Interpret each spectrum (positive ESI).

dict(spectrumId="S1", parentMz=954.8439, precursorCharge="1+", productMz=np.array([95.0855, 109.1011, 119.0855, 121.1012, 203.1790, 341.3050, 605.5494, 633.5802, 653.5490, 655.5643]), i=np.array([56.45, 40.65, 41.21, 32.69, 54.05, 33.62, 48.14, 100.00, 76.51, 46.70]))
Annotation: [M+NH4]+ of TG 58:5, C61H108O6 (rule-based lipid annotation). RT = 4326 s

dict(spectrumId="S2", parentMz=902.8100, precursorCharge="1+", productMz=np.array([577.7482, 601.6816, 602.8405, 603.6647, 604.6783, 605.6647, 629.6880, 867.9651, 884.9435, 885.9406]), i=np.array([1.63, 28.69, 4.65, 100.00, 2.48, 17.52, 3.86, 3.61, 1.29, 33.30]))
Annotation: Composition C57H108NO6+; not identified further. Class: Glycerolipids. RT = 4333 s

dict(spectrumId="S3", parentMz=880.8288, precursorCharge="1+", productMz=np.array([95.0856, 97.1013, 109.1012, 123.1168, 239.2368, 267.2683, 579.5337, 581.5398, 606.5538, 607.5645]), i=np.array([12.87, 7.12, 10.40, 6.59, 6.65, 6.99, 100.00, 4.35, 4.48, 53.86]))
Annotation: [M+NH4]+ of TG 52:0, C55H106O6 (rule-based lipid annotation). RT = 4361 s

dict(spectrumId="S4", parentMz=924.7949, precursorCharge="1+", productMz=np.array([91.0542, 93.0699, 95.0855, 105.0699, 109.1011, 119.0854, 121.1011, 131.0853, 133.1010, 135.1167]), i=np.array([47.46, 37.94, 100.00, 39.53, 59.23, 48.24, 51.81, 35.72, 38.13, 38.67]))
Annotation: C59H106NO6+; most likely C59H102O6 as [M+NH4]+. No structure assigned. Class: Glycerolipids. RT = 4367 s

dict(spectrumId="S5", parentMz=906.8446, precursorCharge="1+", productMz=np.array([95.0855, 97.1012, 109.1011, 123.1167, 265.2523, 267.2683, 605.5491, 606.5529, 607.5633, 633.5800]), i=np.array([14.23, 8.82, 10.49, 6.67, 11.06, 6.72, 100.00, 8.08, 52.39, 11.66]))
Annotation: Level 3: TG 54:1 | C57H108O6 | [M+NH4]+. RT = 4377 s

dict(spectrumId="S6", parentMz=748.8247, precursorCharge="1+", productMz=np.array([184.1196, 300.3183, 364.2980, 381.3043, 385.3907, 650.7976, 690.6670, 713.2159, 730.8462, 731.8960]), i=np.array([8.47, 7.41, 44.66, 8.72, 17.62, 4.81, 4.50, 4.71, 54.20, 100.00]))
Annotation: Unassigned. RT = 4390 s

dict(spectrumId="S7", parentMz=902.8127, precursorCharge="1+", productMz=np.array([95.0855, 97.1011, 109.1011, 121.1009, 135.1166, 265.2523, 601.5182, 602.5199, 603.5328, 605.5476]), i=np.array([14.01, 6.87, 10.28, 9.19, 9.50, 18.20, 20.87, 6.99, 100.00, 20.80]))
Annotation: Lipid: TG 54:3 (C57H104O6, [M+NH4]+). RT = 4397 s

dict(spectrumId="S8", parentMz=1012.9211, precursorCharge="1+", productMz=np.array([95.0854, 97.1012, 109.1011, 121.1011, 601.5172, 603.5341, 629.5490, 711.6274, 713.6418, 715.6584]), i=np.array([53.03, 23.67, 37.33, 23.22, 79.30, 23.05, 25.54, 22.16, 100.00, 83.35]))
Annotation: [M+NH4]+ of TG 62:4, C65H118O6 (rule-based lipid annotation). RT = 4403 s

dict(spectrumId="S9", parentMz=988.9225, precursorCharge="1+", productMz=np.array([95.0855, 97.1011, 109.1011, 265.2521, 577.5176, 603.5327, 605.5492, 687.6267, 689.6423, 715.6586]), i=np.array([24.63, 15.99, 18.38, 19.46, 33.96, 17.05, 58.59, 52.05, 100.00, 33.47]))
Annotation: [M+NH4]+ of TG 60:2, C63H118O6 (rule-based lipid annotation). RT = 4426 s

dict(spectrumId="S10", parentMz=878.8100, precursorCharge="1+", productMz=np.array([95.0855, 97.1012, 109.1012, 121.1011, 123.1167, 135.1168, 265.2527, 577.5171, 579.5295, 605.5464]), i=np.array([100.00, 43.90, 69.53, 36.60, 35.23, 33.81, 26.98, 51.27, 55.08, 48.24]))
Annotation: Lipid: TG 52:1 (C55H104O6, [M+NH4]+). RT = 4439 s

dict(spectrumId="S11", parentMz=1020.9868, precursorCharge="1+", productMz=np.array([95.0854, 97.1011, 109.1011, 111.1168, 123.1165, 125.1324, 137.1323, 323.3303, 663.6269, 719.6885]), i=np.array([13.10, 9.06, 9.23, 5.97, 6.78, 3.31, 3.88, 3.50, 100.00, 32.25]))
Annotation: Level 3: TG 62:0 | C65H126O6 | [M+NH4]+. RT = 4530 s

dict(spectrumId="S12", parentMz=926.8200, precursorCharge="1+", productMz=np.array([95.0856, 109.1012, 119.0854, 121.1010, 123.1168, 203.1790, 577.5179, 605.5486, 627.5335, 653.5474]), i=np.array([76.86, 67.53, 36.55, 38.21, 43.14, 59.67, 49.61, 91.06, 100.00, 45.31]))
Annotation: Level 3: TG 56:5 | C59H104O6 | [M+NH4]+. RT = 4543 s

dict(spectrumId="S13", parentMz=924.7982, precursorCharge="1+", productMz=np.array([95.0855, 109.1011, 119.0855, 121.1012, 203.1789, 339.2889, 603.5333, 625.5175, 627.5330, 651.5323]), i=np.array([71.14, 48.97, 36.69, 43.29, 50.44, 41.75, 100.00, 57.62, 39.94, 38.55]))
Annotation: Level 3: TG 56:6 | C59H102O6 | [M+NH4]+. RT = 4558 s

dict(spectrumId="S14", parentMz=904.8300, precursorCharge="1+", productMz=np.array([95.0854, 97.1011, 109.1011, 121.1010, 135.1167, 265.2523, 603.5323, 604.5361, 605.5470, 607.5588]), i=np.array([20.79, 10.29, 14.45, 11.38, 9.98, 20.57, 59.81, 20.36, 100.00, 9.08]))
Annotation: Level 3: TG 54:2 | C57H106O6 | [M+NH4]+. RT = 4565 s

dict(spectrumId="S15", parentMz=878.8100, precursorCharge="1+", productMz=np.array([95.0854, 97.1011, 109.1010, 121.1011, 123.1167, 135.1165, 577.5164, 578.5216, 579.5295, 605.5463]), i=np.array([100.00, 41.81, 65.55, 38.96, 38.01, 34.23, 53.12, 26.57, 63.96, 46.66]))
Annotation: Lipid: TG 52:1 (C55H104O6, [M+NH4]+). RT = 4572 s

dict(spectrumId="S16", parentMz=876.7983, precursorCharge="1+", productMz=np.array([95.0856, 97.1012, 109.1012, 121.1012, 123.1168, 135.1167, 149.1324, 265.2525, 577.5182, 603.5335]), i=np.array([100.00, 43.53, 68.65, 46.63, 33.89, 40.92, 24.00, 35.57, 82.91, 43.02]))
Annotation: triacylglycerol; TG 52:2; C55H102O6; [M+NH4]+. RT = 4577 s

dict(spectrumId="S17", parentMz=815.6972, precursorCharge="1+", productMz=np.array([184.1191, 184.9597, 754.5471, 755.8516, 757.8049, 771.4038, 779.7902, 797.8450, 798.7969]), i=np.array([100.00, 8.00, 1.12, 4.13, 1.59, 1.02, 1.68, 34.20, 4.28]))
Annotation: Unknown. RT = 4593 s

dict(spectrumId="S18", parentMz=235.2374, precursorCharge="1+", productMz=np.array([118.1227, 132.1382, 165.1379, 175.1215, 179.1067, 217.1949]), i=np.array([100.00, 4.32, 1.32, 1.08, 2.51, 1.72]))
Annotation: Composition C12H31N2O2+; not identified further. RT = 4595 s

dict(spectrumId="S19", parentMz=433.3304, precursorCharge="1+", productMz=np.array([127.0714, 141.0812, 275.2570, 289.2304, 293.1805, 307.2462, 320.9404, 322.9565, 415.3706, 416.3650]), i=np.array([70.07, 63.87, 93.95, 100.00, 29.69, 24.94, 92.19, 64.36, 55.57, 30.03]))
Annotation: Unknown. RT = 4628 s

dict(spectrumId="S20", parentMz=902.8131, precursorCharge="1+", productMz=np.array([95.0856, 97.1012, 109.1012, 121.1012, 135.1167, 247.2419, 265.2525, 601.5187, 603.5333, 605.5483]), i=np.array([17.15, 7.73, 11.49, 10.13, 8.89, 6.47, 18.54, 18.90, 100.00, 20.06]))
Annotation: [M+NH4]+ of TG 54:3, C57H104O6 (rule-based lipid annotation). RT = 4652 s

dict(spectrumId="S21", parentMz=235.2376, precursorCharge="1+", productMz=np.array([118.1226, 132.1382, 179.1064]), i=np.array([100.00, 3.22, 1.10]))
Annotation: Composition C12H31N2O2+; not identified further. RT = 4657 s

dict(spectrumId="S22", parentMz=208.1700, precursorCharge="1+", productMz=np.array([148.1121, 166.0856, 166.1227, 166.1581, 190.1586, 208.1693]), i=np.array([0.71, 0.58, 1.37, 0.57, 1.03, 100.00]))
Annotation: Formula C13H21NO ([M+H]+), rings plus double bonds: 4. No structure assigned. RT = 4822 s

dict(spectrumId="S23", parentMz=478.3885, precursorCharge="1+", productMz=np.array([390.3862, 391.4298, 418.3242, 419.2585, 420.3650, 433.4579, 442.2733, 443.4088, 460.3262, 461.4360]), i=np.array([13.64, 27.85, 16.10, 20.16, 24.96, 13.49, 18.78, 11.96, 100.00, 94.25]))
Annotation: Not annotated. RT = 4868 s

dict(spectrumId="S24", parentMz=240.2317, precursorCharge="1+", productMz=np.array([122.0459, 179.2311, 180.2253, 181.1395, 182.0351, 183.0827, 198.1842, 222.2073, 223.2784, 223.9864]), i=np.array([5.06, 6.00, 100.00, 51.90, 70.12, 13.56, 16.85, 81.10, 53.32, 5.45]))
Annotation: No annotation. RT = 4896 s

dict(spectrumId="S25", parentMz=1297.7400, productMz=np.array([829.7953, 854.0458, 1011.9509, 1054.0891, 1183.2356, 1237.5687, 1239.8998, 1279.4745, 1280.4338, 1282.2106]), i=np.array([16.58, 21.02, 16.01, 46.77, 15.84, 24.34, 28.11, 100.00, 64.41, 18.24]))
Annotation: Unknown. RT = 5014 s

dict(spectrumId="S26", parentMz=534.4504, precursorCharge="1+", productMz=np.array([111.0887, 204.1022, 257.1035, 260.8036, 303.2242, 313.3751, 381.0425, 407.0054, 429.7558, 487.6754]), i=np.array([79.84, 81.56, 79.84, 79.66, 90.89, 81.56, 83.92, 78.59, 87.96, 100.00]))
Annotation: No confident match or formula. RT = 5058 s

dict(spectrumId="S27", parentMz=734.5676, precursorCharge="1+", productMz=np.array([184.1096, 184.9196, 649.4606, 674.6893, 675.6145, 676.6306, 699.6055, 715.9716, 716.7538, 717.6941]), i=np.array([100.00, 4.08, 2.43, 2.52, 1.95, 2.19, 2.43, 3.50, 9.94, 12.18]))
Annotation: Composition C40H81NO8P+; not identified further. Class: Glycerophospholipids. RT = 5080 s

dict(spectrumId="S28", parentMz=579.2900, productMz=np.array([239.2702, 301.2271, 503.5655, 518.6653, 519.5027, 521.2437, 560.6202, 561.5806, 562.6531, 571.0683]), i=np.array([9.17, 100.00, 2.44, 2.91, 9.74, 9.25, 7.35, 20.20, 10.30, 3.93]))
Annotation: No annotation. RT = 5163 s

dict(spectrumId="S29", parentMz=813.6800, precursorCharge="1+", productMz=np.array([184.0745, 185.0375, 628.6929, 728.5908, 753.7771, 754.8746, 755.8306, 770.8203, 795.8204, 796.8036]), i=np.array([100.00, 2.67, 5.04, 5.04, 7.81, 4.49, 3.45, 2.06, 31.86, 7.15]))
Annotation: Lipid: SM 42:2;O2 (C47H93N2O6P, [M+H]+). RT = 5266 s

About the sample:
Sample origin: Mus musculus; MERS coronavirus
Mass spectrometer: LTQ Orbitrap Velos
Treatment: icMERS-CoV MA1 infection, 5x10^6 pfu
Method: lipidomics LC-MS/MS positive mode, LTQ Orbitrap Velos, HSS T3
Strain: C57BL/6J-hDPP4
Material: lung
Dose: 5x10^6 pfu
Time: day 4
Study: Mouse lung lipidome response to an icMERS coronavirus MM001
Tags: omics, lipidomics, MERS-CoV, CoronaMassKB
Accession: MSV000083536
